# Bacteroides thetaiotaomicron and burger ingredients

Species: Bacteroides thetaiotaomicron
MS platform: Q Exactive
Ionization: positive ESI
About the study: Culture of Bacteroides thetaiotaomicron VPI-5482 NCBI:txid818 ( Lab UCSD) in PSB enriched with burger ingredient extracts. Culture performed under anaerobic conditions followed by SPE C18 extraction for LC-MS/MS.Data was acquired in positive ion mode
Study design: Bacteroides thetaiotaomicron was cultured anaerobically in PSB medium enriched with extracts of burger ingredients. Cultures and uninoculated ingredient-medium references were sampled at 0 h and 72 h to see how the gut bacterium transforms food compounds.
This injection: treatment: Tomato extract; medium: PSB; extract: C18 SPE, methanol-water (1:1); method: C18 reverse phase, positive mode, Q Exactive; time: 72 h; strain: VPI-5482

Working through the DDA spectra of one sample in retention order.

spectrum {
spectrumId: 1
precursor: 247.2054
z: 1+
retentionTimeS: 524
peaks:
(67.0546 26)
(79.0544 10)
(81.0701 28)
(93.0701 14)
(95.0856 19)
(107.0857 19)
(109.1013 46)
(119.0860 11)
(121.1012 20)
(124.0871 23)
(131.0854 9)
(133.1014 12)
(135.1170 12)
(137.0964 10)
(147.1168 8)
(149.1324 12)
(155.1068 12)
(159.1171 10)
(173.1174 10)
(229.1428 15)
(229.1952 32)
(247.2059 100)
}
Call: The ion is C17H27O+.
Peak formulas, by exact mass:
- m/z 247.2059 C17H27O+ (precursor)
- m/z 229.1952 C17H25+ (loss of H2O)
- m/z 159.1171 C12H15+ (loss of C5H12O)
- m/z 149.1324 C11H17+ (loss of C6H10O)
- m/z 147.1168 C11H15+ (loss of C6H12O)
- m/z 137.0964 C9H13O+ (loss of C8H14)
- m/z 135.1170 C10H15+ (loss of C7H12O)
- m/z 133.1014 C10H13+ (loss of C7H14O)
- m/z 131.0854 C10H11+ (loss of C7H16O)
- m/z 121.1012 C9H13+ (loss of C8H14O)
- m/z 119.0860 C9H11+ (loss of C8H16O)
- m/z 109.1013 C8H13+ (loss of C9H14O)
- m/z 107.0857 C8H11+ (loss of C9H16O)
- m/z 95.0856 C7H11+ (loss of C10H16O)
- m/z 93.0701 C7H9+ (loss of C10H18O)
- m/z 81.0701 C6H9+ (loss of C11H18O)
- m/z 79.0544 C6H7+ (loss of C11H20O)
- m/z 67.0546 C5H7+ (loss of C12H20O)

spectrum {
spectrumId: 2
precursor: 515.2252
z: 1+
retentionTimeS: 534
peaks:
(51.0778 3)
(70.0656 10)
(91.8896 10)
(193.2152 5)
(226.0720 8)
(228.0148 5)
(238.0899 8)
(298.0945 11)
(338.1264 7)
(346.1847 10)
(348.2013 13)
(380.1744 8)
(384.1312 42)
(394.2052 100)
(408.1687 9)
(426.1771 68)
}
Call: Not annotated.

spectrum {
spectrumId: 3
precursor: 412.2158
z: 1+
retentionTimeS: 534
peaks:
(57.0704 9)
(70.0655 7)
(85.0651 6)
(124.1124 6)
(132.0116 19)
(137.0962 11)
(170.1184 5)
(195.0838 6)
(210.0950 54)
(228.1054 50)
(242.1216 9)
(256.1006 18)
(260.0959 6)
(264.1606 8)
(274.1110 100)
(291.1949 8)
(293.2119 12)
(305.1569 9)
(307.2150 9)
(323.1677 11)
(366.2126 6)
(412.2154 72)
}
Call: Likely formula C21H33NO5S ([M+H]+, ion C21H34NO5S+).
Peak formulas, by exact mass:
- m/z 412.2154 C21H34NO5S+ (precursor)
- m/z 323.1677 C18H27O3S+ (loss of C3H7NO2)
- m/z 305.1569 C18H25O2S+ (loss of C3H9NO3)
- m/z 293.2119 C18H29O3+ (loss of C3H5NO2S)
- m/z 291.1949 C18H27O3+ (loss of C3H7NO2S)
- m/z 274.1110 C12H20NO4S+ (loss of C9H14O)
- m/z 264.1606 C15H22NO3+ (loss of C6H12O2S)
- m/z 260.0959 C11H18NO4S+ (loss of C10H16O)
- m/z 256.1006 C12H18NO3S+ (loss of C9H16O2)
- m/z 242.1216 C12H20NO2S+ (loss of C9H14O3)
- m/z 228.1054 C11H18NO2S+ (loss of C10H16O3)
- m/z 210.0950 C11H16NOS+
- m/z 195.0838 C11H15OS+
- m/z 170.1184 C9H16NO2+
- m/z 137.0962 C9H13O+
- m/z 132.0116 C4H6NO2S+
- m/z 124.1124 C8H14N+
- m/z 85.0651 C5H9O+
- m/z 70.0655 C4H8N+
- m/z 57.0704 C4H9+

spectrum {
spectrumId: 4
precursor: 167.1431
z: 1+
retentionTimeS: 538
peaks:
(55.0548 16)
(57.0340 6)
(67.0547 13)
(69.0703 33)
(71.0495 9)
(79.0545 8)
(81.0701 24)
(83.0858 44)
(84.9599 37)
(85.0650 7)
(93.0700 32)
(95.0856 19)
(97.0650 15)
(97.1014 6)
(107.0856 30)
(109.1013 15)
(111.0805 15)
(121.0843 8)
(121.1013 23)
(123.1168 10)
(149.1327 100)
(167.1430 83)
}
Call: The ion is C11H19O+. May be an in-source fragment.
Peak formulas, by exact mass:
- m/z 167.1430 C11H19O+ (precursor)
- m/z 149.1327 C11H17+ (loss of H2O)
- m/z 123.1168 C9H15+ (loss of C2H4O)
- m/z 121.1013 C9H13+ (loss of C2H6O)
- m/z 111.0805 C7H11O+ (loss of C4H8)
- m/z 109.1013 C8H13+ (loss of C3H6O)
- m/z 107.0856 C8H11+ (loss of C3H8O)
- m/z 97.1014 C7H13+ (loss of C4H6O)
- m/z 97.0650 C6H9O+ (loss of C5H10)
- m/z 95.0856 C7H11+ (loss of C4H8O)
- m/z 93.0700 C7H9+ (loss of C4H10O)
- m/z 85.0650 C5H9O+ (loss of C6H10)
- m/z 83.0858 C6H11+ (loss of C5H8O)
- m/z 81.0701 C6H9+ (loss of C5H10O)
- m/z 79.0545 C6H7+ (loss of C5H12O)
- m/z 71.0495 C4H7O+ (loss of C7H12)
- m/z 69.0703 C5H9+ (loss of C6H10O)
- m/z 67.0547 C5H7+ (loss of C6H12O)
- m/z 57.0340 C3H5O+ (loss of C8H14)
- m/z 55.0548 C4H7+ (loss of C7H12O)

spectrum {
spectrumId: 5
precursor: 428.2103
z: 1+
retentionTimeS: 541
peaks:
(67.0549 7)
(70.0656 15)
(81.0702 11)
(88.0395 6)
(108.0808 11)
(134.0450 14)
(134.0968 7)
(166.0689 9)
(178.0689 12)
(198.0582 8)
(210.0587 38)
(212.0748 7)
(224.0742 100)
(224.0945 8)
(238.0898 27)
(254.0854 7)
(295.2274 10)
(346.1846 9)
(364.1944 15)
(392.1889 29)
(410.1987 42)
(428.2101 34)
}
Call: Level 4: C21H34NO6S+.
Peak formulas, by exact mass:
- m/z 428.2101 C21H34NO6S+ (precursor)
- m/z 410.1987 C21H32NO5S+ (loss of H2O)
- m/z 392.1889 C21H30NO4S+ (loss of 2 H2O)
- m/z 364.1944 C20H30NO3S+ (loss of CH2O2 + H2O)
- m/z 346.1846 C20H28NO2S+ (loss of CH6O4)
- m/z 295.2274 C18H31O3+ (loss of C3H3NO3S)
- m/z 254.0854 C12H16NO3S+ (loss of C9H18O3)
- m/z 238.0898 C12H16NO2S+ (loss of C9H18O4)
- m/z 224.0945 C8H18NO4S+
- m/z 224.0742 C11H14NO2S+
- m/z 212.0748 C10H14NO2S+
- m/z 210.0587 C10H12NO2S+
- m/z 198.0582 C9H12NO2S+
- m/z 178.0689 C10H12NS+
- m/z 166.0689 C9H12NS+
- m/z 134.0968 C9H12N+
- m/z 134.0450 C4H8NO4+
- m/z 108.0808 C7H10N+
- m/z 88.0395 C3H6NO2+
- m/z 81.0702 C6H9+
- m/z 70.0656 C4H8N+
- m/z 67.0549 C5H7+

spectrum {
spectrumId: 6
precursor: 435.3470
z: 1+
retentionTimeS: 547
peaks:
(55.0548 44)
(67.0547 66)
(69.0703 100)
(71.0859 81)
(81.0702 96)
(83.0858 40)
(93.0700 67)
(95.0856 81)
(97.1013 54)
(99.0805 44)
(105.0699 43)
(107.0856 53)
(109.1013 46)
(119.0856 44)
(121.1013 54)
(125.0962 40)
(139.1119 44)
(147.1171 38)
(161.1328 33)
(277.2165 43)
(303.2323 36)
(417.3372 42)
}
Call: The ion is C27H47O4+.
Peak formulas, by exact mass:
- m/z 417.3372 C27H45O3+ (loss of H2O)
- m/z 303.2323 C20H31O2+ (loss of C7H16O2)
- m/z 277.2165 C18H29O2+ (loss of C9H18O2)
- m/z 161.1328 C12H17+
- m/z 147.1171 C11H15+
- m/z 139.1119 C9H15O+
- m/z 125.0962 C8H13O+
- m/z 121.1013 C9H13+
- m/z 119.0856 C9H11+
- m/z 109.1013 C8H13+
- m/z 107.0856 C8H11+
- m/z 105.0699 C8H9+
- m/z 99.0805 C6H11O+
- m/z 97.1013 C7H13+
- m/z 95.0856 C7H11+
- m/z 93.0700 C7H9+
- m/z 83.0858 C6H11+
- m/z 81.0702 C6H9+
- m/z 71.0859 C5H11+
- m/z 69.0703 C5H9+
- m/z 67.0547 C5H7+
- m/z 55.0548 C4H7+

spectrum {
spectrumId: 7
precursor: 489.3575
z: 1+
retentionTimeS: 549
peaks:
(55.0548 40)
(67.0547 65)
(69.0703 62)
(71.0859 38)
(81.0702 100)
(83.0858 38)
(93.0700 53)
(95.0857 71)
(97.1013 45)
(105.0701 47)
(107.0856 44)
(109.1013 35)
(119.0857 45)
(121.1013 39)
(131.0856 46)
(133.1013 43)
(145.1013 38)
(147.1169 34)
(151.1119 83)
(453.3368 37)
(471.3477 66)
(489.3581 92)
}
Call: The ion is C30H49O5+.
Peak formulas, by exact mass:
- m/z 489.3581 C30H49O5+ (precursor)
- m/z 471.3477 C30H47O4+ (loss of H2O)
- m/z 453.3368 C30H45O3+ (loss of 2 H2O)
- m/z 151.1119 C10H15O+
- m/z 147.1169 C11H15+
- m/z 145.1013 C11H13+
- m/z 133.1013 C10H13+
- m/z 131.0856 C10H11+
- m/z 121.1013 C9H13+
- m/z 119.0857 C9H11+
- m/z 109.1013 C8H13+
- m/z 107.0856 C8H11+
- m/z 105.0701 C8H9+
- m/z 97.1013 C7H13+
- m/z 95.0857 C7H11+
- m/z 93.0700 C7H9+
- m/z 83.0858 C6H11+
- m/z 81.0702 C6H9+
- m/z 71.0859 C5H11+
- m/z 69.0703 C5H9+
- m/z 67.0547 C5H7+
- m/z 55.0548 C4H7+

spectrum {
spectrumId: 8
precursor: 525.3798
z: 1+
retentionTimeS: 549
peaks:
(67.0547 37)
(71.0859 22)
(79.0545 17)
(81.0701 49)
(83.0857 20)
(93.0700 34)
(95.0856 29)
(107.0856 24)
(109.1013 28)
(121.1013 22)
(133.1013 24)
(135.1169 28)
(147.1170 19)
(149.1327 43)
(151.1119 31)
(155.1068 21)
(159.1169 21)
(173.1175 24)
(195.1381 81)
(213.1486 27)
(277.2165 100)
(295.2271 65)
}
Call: The ion is C30H53O7+. This ion alone may not settle the call.
Peak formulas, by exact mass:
- m/z 295.2271 C18H31O3+
- m/z 277.2165 C18H29O2+
- m/z 213.1486 C12H21O3+
- m/z 195.1381 C12H19O2+
- m/z 173.1175 C9H17O3+
- m/z 159.1169 C12H15+
- m/z 155.1068 C9H15O2+
- m/z 151.1119 C10H15O+
- m/z 149.1327 C11H17+
- m/z 147.1170 C11H15+
- m/z 135.1169 C10H15+
- m/z 133.1013 C10H13+
- m/z 121.1013 C9H13+
- m/z 109.1013 C8H13+
- m/z 107.0856 C8H11+
- m/z 95.0856 C7H11+
- m/z 93.0700 C7H9+
- m/z 83.0857 C6H11+
- m/z 81.0701 C6H9+
- m/z 79.0545 C6H7+
- m/z 71.0859 C5H11+
- m/z 67.0547 C5H7+

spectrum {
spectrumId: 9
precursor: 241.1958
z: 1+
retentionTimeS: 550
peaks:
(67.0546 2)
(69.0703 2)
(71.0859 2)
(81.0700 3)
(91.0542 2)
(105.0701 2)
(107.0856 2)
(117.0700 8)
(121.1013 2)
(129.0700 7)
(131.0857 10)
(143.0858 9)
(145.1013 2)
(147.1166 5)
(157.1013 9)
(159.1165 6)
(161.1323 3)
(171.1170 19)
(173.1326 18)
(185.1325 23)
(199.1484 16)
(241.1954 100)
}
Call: The ion is C18H25+.
Peak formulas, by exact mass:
- m/z 241.1954 C18H25+ (precursor)
- m/z 199.1484 C15H19+ (loss of C3H6)
- m/z 185.1325 C14H17+ (loss of C4H8)
- m/z 173.1326 C13H17+ (loss of C5H8)
- m/z 171.1170 C13H15+ (loss of C5H10)
- m/z 161.1323 C12H17+ (loss of C6H8)
- m/z 159.1165 C12H15+ (loss of C6H10)
- m/z 157.1013 C12H13+ (loss of C6H12)
- m/z 147.1166 C11H15+ (loss of C7H10)
- m/z 145.1013 C11H13+ (loss of C7H12)
- m/z 143.0858 C11H11+ (loss of C7H14)
- m/z 131.0857 C10H11+ (loss of C8H14)
- m/z 129.0700 C10H9+ (loss of C8H16)
- m/z 121.1013 C9H13+ (loss of C9H12)
- m/z 117.0700 C9H9+ (loss of C9H16)
- m/z 107.0856 C8H11+ (loss of C10H14)
- m/z 105.0701 C8H9+ (loss of C10H16)
- m/z 91.0542 C7H7+ (loss of C11H18)
- m/z 81.0700 C6H9+ (loss of C12H16)
- m/z 71.0859 C5H11+ (loss of C13H14)
- m/z 69.0703 C5H9+ (loss of C13H16)
- m/z 67.0546 C5H7+ (loss of C13H18)

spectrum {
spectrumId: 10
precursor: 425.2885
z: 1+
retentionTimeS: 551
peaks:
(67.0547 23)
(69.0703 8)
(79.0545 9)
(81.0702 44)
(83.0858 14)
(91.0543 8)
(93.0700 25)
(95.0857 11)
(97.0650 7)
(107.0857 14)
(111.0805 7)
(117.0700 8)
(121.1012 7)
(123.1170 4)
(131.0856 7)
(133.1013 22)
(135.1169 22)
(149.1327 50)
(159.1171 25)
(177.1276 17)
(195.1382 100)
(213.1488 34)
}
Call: The ion is C24H41O6+.
Peak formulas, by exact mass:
- m/z 213.1488 C12H21O3+
- m/z 195.1382 C12H19O2+
- m/z 177.1276 C12H17O+
- m/z 159.1171 C12H15+
- m/z 149.1327 C11H17+
- m/z 135.1169 C10H15+
- m/z 133.1013 C10H13+
- m/z 131.0856 C10H11+
- m/z 121.1012 C9H13+
- m/z 117.0700 C9H9+
- m/z 111.0805 C7H11O+
- m/z 107.0857 C8H11+
- m/z 97.0650 C6H9O+
- m/z 95.0857 C7H11+
- m/z 93.0700 C7H9+
- m/z 91.0543 C7H7+
- m/z 83.0858 C6H11+
- m/z 81.0702 C6H9+
- m/z 79.0545 C6H7+
- m/z 69.0703 C5H9+
- m/z 67.0547 C5H7+

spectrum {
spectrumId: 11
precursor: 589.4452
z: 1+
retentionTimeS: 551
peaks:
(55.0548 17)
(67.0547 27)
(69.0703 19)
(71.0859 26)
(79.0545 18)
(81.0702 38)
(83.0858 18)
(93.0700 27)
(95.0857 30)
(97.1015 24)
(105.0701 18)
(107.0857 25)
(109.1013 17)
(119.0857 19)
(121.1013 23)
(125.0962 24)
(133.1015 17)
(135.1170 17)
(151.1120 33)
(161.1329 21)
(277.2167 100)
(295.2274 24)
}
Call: The ion is C36H61O6+.
Peak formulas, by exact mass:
- m/z 295.2274 C18H31O3+
- m/z 277.2167 C18H29O2+
- m/z 161.1329 C12H17+
- m/z 151.1120 C10H15O+
- m/z 135.1170 C10H15+
- m/z 133.1015 C10H13+
- m/z 125.0962 C8H13O+
- m/z 121.1013 C9H13+
- m/z 119.0857 C9H11+
- m/z 109.1013 C8H13+
- m/z 107.0857 C8H11+
- m/z 105.0701 C8H9+
- m/z 97.1015 C7H13+
- m/z 95.0857 C7H11+
- m/z 93.0700 C7H9+
- m/z 83.0858 C6H11+
- m/z 81.0702 C6H9+
- m/z 79.0545 C6H7+
- m/z 71.0859 C5H11+
- m/z 69.0703 C5H9+
- m/z 67.0547 C5H7+
- m/z 55.0548 C4H7+

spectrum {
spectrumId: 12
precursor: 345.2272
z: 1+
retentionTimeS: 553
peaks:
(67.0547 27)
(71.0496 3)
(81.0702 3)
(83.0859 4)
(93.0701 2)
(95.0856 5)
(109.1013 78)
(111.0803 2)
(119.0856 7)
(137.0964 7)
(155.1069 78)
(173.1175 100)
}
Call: Best ion formula, uncertain: C18H33O6+.
Peak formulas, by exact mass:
- m/z 173.1175 C9H17O3+ (loss of C9H16O3)
- m/z 155.1069 C9H15O2+ (loss of C9H18O4)
- m/z 137.0964 C9H13O+
- m/z 119.0856 C9H11+
- m/z 109.1013 C8H13+
- m/z 95.0856 C7H11+
- m/z 67.0547 C5H7+
